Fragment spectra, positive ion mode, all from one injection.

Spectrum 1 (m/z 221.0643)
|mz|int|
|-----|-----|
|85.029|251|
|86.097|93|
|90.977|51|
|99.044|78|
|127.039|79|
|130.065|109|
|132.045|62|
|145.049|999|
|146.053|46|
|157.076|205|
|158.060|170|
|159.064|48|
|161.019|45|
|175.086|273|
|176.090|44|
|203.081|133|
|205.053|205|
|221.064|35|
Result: Ion C7H10N4NaO3+, likely [M+Na]+ of C7H10N4O3; structure open. This ion alone may not settle the call. (p = 0.93). RT 23 s.
Peak formulas, by exact mass: m/z 221.064 precursor; m/z 145.049 C5H6N4Na+ loss of C2H4O3; m/z 99.044 C5H7O2+; m/z 85.029 C4H5O2+

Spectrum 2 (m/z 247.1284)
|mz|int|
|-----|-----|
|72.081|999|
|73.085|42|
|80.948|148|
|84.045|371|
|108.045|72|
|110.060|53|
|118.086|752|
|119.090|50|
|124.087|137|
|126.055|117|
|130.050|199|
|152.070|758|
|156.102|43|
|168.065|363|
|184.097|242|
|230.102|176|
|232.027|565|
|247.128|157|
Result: Ion C10H19N2O5+, likely [M+H]+ of C10H18N2O5; structure open. (p = 0.99). RT 28 s.
Candidates for C10H18N2O5 [M+H]+, with the chance of each: gamma-glutamylvaline, CC(C)C(NC(=O)CCC(N)C(=O)O)C(=O)O (28%); 2-amino-5-[[(1S)-1-carboxybutyl]amino]-5-oxopentanoic acid, CCCC(NC(=O)CCC(N)C(=O)O)C(=O)O (14%); something else (58%)
Peak formulas, by exact mass: m/z 247.128 precursor; m/z 230.102 C10H16NO5+ loss of NH3; m/z 184.097 C9H14NO3+ loss of CH5NO2; m/z 168.065 C8H10NO3+ loss of C2H9NO2; m/z 156.102 C8H14NO2+ loss of C2H5NO3; m/z 152.070 C8H10NO2+ loss of C2H9NO3; m/z 130.050 C5H8NO3+; m/z 126.055 C6H8NO2+; m/z 118.086 C5H12NO2+; m/z 110.060 C6H8NO+; m/z 108.045 C6H6NO+; m/z 84.045 C4H6NO+; m/z 72.081 C4H10N+

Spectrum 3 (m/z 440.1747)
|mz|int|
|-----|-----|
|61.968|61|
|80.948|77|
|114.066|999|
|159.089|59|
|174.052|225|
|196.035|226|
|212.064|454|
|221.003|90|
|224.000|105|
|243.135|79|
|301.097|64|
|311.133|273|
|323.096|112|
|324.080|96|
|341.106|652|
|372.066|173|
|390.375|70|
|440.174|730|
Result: Ion C16H27N5NaO8+, likely [M+Na]+ of C16H27N5O8; structure open. This ion alone may not settle the call. (p = 0.93). RT 27 s.
Peak formulas, by exact mass: m/z 440.174 precursor; m/z 341.106 C11H18N4NaO7+ loss of C5H9NO; m/z 323.096 C11H16N4NaO6+; m/z 311.133 C11H20N4NaO5+; m/z 243.135 C11H19N2O4+; m/z 212.064 C6H11N3NaO4+; m/z 174.052 C8H9NNaO2+; m/z 159.089 C8H12N2Na+; m/z 114.066 C4H8N3O+

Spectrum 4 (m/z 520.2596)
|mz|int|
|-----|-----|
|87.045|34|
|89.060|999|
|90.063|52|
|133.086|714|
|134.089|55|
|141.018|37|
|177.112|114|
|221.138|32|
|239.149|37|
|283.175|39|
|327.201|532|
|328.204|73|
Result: Ion C20H42NO14+, likely [M+NH4]+ of C20H38O14; structure open. (p = 0.99). RT 129 s.
Candidates for C20H38O14 [M+NH4]+, with the chance of each: O=C(O)C1OC(OCCOCCOCCOCCOCCOCCOCCO)C(O)C(O)C1O (in silico) (21%); something else (79%)
Peak formulas, by exact mass: m/z 327.201 C14H31O8+; m/z 177.112 C8H17O4+; m/z 133.086 C6H13O3+; m/z 89.060 C4H9O2+

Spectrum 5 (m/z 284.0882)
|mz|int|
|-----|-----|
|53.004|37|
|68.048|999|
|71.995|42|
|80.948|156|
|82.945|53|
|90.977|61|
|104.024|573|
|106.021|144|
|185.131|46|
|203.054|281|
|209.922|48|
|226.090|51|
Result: No annotation. RT 37 s.

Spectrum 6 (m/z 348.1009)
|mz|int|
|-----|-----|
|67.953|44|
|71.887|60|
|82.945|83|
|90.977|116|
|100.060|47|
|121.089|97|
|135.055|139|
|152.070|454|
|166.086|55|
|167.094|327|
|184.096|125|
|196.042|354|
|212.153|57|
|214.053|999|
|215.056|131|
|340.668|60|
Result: Ion C16H18N3O4S+, likely [M+H]+ of C16H17N3O4S; structure open. (p = 0.95). RT 126 s.
Candidates for C16H17N3O4S [M+H]+, with the chance of each: COc1c(CO)cnc(CS(=O)c2nc3ccc(O)cc3[nH]2)c1C (in silico) (12%); something else (88%)
Peak formulas, by exact mass: m/z 214.053 C9H12NO3S+; m/z 196.042 C9H10NO2S+; m/z 184.096 C9H14NO3+; m/z 167.094 C9H13NO2+•; m/z 166.086 C9H12NO2+; m/z 152.070 C8H10NO2+; m/z 135.055 C7H7N2O+

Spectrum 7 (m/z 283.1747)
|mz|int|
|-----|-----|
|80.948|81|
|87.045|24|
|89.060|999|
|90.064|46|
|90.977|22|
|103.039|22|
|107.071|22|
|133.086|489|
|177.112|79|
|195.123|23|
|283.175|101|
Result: C12H26O7, seen as [M+H]+. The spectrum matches Hexaethylene glycol, OCCOCCOCCOCCOCCOCCO (MSI level 2). A positional isomer or stereoisomer could give the same spectrum. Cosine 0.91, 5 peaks. RT 113 s.
Peak formulas, by exact mass: m/z 283.175 precursor; m/z 195.123 C8H19O5+ loss of C4H8O2; m/z 177.112 C8H17O4+; m/z 133.086 C6H13O3+; m/z 89.060 C4H9O2+; m/z 87.045 C4H7O2+

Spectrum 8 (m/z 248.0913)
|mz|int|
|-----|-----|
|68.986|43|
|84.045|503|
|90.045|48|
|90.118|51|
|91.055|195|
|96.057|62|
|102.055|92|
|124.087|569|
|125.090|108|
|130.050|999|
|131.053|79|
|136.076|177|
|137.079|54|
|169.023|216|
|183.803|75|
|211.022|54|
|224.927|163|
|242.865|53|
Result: Composition C13H14NO4+; not identified further. (p = 0.97). RT 115 s.
Candidates, with the chance of each: N-Phenylacetylglutamic acid, O=C(O)CCC(NC(=O)Cc1ccccc1)C(=O)O as [M+H-H2O]+ (30%); 5-oxo-1-(2-phenylacetyl)pyrrolidine-2-carboxylic acid, O=C(O)C1CCC(=O)N1C(=O)Cc1ccccc1 as [M+H]+ (4%); N-(2,6-dioxooxan-3-yl)-2-phenylacetamide, O=C(Cc1ccccc1)NC1CCC(=O)OC1=O as [M+H]+ (3%); something else (63%)
Peak formulas, by exact mass: m/z 136.076 C8H10NO+; m/z 130.050 C5H8NO3+; m/z 102.055 C4H8NO2+; m/z 91.055 C7H7+; m/z 84.045 C4H6NO+

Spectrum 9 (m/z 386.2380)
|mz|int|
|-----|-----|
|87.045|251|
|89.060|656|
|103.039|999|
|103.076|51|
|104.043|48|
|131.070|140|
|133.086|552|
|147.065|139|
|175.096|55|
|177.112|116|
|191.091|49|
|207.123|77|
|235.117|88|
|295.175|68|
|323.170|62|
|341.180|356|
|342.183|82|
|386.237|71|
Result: Ion C16H36NO9+, likely [M+NH4]+ of C16H32O9; structure open. (p = 0.97). RT 134 s.
Candidates for C16H32O9 [M+NH4]+, with the chance of each: CCOC(=O)COCCOCCOCCOCCOCCOCCO (14%); something else (86%)
Peak formulas, by exact mass: m/z 386.237 precursor; m/z 341.180 C14H29O9+ loss of C2H7N; m/z 323.170 C14H27O8+ loss of C2H9NO; m/z 295.175 C13H27O7+ loss of C3H9NO2; m/z 207.123 C9H19O5+; m/z 191.091 C8H15O5+; m/z 177.112 C8H17O4+; m/z 175.096 C8H15O4+; m/z 147.065 C6H11O4+; m/z 133.086 C6H13O3+; m/z 131.070 C6H11O3+; m/z 103.076 C5H11O2+; m/z 103.039 C4H7O3+; m/z 89.060 C4H9O2+; m/z 87.045 C4H7O2+

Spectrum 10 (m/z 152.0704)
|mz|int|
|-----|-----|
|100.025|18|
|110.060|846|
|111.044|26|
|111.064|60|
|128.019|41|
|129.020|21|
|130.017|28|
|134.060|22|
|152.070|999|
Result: Composition C8H10NO2+; not identified further. May be an in-source fragment. (p = 1.00). RT 28 s.
Peak formulas, by exact mass: m/z 152.070 precursor; m/z 110.060 C6H8NO+ loss of C2H2O

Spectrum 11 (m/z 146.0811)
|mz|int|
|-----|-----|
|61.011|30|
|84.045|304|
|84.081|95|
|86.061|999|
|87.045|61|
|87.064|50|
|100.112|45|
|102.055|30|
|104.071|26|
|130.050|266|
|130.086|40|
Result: C6H11NO3, [M+H]+: 4-acetamidobutanoate or an isomer (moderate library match). CC(=O)NCCCC(=O)O. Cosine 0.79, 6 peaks. RT 23 s.
Peak formulas, by exact mass: m/z 104.071 C4H10NO2+ loss of C2H2O; m/z 87.045 C4H7O2+ loss of C2H5NO; m/z 86.061 C4H8NO+ loss of C2H4O2; m/z 84.081 C5H10N+ loss of CH2O3

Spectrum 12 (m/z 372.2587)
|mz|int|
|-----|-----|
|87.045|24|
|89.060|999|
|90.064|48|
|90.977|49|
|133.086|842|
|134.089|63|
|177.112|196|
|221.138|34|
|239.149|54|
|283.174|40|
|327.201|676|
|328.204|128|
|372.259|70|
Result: Ion C16H38NO8+, likely [M+NH4]+ of C16H34O8; structure open. Class: Organooxygen compounds. (p = 0.94). RT 132 s.
Candidates for C16H34O8 [M+NH4]+, with the chance of each: CCOCCOCCOCCOCCOCCOCCOCCO (20%); something else (80%)
Peak formulas, by exact mass: m/z 372.259 precursor; m/z 327.201 C14H31O8+ loss of C2H7N; m/z 239.149 C10H23O6+; m/z 177.112 C8H17O4+; m/z 133.086 C6H13O3+; m/z 89.060 C4H9O2+

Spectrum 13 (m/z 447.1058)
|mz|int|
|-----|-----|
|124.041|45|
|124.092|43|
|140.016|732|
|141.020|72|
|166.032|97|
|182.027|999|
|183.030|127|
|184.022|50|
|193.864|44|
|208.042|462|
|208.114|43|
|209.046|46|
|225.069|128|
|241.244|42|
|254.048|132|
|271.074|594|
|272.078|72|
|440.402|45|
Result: Ion C17H23N2O10S+, likely [M+H]+ of C17H22N2O10S; structure open. Class: Carboxylic acids and derivatives. (p = 0.94). RT 23 s.
Candidates for C17H22N2O10S [M+H]+, with the chance of each: CC(=O)Nc1ccc(OC2OC(C(=O)O)C(O)C(O)C2O)c(SCC(N)C(=O)O)c1 (in silico) (9%); CC(=O)Nc1ccc(O)c(SCC(N)C(=O)OC2OC(C(=O)O)C(O)C(O)C2O)c1 (in silico) (3%); something else (88%)
Peak formulas, by exact mass: m/z 271.074 C11H15N2O4S+; m/z 254.048 C11H12NO4S+; m/z 225.069 C10H13N2O2S+; m/z 208.042 C10H10NO2S+; m/z 184.022 C11H6NS+; m/z 182.027 C8H8NO2S+; m/z 166.032 C8H8NOS+; m/z 140.016 C6H6NOS+

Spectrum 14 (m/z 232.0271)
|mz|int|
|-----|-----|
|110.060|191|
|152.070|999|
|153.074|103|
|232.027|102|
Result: Composition C8H10NO5S+; not identified further. Class: Organic sulfuric acids and derivatives. (p = 1.00). RT 29 s.
Peak formulas, by exact mass: m/z 232.027 precursor; m/z 152.070 C8H10NO2+ loss of SO3; m/z 110.060 C6H8NO+

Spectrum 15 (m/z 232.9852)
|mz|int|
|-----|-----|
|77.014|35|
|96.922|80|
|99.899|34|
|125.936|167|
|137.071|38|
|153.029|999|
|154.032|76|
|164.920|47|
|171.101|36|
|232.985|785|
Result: No annotation. RT 133 s.

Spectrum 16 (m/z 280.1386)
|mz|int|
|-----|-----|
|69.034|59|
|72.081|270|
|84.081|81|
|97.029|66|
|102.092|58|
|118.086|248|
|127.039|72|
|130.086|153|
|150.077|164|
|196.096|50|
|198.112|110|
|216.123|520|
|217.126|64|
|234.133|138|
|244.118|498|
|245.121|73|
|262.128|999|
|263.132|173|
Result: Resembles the [M+H]+ spectrum of a known compound (CC(C)(C)C(N)C(=O)OCC(=O)C(O)C(O)C(O)CO, m/z 294.1547); the precursor differs by -CH2. Ion C11H22NO7+, neutral C11H21NO7. The scaffold is a hypothesis. RT 19 s.
Peak formulas, by exact mass: m/z 262.128 C11H20NO6+ loss of H2O; m/z 244.118 C11H18NO5+ loss of 2 H2O; m/z 234.133 C10H20NO5+ loss of CH2O2; m/z 216.123 C10H18NO4+ loss of CH2O2 + H2O; m/z 198.112 C10H16NO3+ loss of CH6O4; m/z 196.096 C10H14NO3+ loss of CH8O4; m/z 130.086 C6H12NO2+; m/z 118.086 C5H12NO2+; m/z 102.092 C5H12NO+; m/z 97.029 C5H5O2+; m/z 84.081 C5H10N+; m/z 72.081 C4H10N+

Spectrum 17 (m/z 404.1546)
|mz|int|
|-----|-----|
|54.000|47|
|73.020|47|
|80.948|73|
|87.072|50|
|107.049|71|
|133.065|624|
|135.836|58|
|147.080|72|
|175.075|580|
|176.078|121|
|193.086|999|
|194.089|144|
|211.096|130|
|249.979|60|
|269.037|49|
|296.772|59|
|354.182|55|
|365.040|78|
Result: Ion C17H26NO10+, likely [M+NH4]+ of C17H22O10; structure open. (p = 0.95). RT 119 s.
Candidates for C17H22O10 [M+NH4]+, with the chance of each: O=C(CCC(O)Cc1cccc(O)c1)OC1OC(C(=O)O)C(O)C(O)C1O (13%); something else (87%)
Peak formulas, by exact mass: m/z 211.096 C11H15O4+; m/z 193.086 C11H13O3+; m/z 175.075 C11H11O2+; m/z 147.080 C10H11O+; m/z 133.065 C9H9O+; m/z 107.049 C7H7O+

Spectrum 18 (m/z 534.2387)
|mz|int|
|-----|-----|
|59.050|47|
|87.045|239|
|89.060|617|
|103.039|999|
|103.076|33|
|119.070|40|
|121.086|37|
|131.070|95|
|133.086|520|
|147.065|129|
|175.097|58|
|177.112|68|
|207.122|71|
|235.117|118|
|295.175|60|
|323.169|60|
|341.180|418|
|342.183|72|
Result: Ion C20H40NO15+, likely [M+NH4]+ of C20H36O15; structure open. (p = 0.96). RT 131 s.
Candidates for C20H36O15 [M+NH4]+, with the chance of each: O=C(COCCOCCOCCOCCOCCOCCO)OC1OC(C(=O)O)C(O)C(O)C1O (in silico) (15%); something else (85%)
Peak formulas, by exact mass: m/z 341.180 C14H29O9+; m/z 295.175 C13H27O7+; m/z 235.117 C10H19O6+; m/z 207.122 C9H19O5+; m/z 177.112 C8H17O4+; m/z 175.097 C8H15O4+; m/z 147.065 C6H11O4+; m/z 133.086 C6H13O3+; m/z 131.070 C6H11O3+; m/z 103.039 C4H7O3+; m/z 89.060 C4H9O2+; m/z 87.045 C4H7O2+; m/z 59.050 C3H7O+

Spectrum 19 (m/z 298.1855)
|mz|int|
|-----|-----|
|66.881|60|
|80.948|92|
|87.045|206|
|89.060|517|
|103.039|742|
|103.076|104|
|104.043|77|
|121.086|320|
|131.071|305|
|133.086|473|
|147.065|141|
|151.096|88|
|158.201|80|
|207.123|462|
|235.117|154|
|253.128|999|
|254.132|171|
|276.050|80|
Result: Ion C12H28NO7+, likely [M+NH4]+ of C12H24O7; structure open. Class: Carboxylic acids and derivatives. (p = 0.97). RT 56 s.
Candidates for C12H24O7 [M+NH4]+, with the chance of each: CCOC(=O)COCCOCCOCCOCCO (48%); something else (52%)
Peak formulas, by exact mass: m/z 253.128 C10H21O7+ loss of C2H7N; m/z 207.123 C9H19O5+ loss of C3H9NO2; m/z 151.096 C6H15O4+; m/z 147.065 C6H11O4+; m/z 133.086 C6H13O3+; m/z 131.071 C6H11O3+; m/z 121.086 C5H13O3+; m/z 103.076 C5H11O2+; m/z 103.039 C4H7O3+; m/z 89.060 C4H9O2+; m/z 87.045 C4H7O2+

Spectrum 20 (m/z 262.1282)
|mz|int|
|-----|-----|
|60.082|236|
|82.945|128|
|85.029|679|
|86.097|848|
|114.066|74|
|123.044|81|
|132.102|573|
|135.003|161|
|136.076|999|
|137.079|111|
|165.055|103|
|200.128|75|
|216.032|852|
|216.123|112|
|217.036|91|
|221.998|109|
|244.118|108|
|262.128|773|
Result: Composition C11H20NO6+; not identified further. (p = 0.97) Possibly an in-source product of scan 16. RT 20 s.
Peak formulas, by exact mass: m/z 262.128 precursor; m/z 244.118 C11H18NO5+ loss of H2O; m/z 216.123 C10H18NO4+ loss of CH2O2; m/z 200.128 C10H18NO3+ loss of CH2O3; m/z 165.055 C9H9O3+ loss of C2H11NO3; m/z 136.076 C8H10NO+; m/z 132.102 C6H14NO2+; m/z 123.044 C7H7O2+; m/z 86.097 C5H12N+; m/z 85.029 C4H5O2+; m/z 60.082 C3H10N+

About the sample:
Sample origin: Homo sapiens
Instrument: Q Exactive
Material: blood plasma
Data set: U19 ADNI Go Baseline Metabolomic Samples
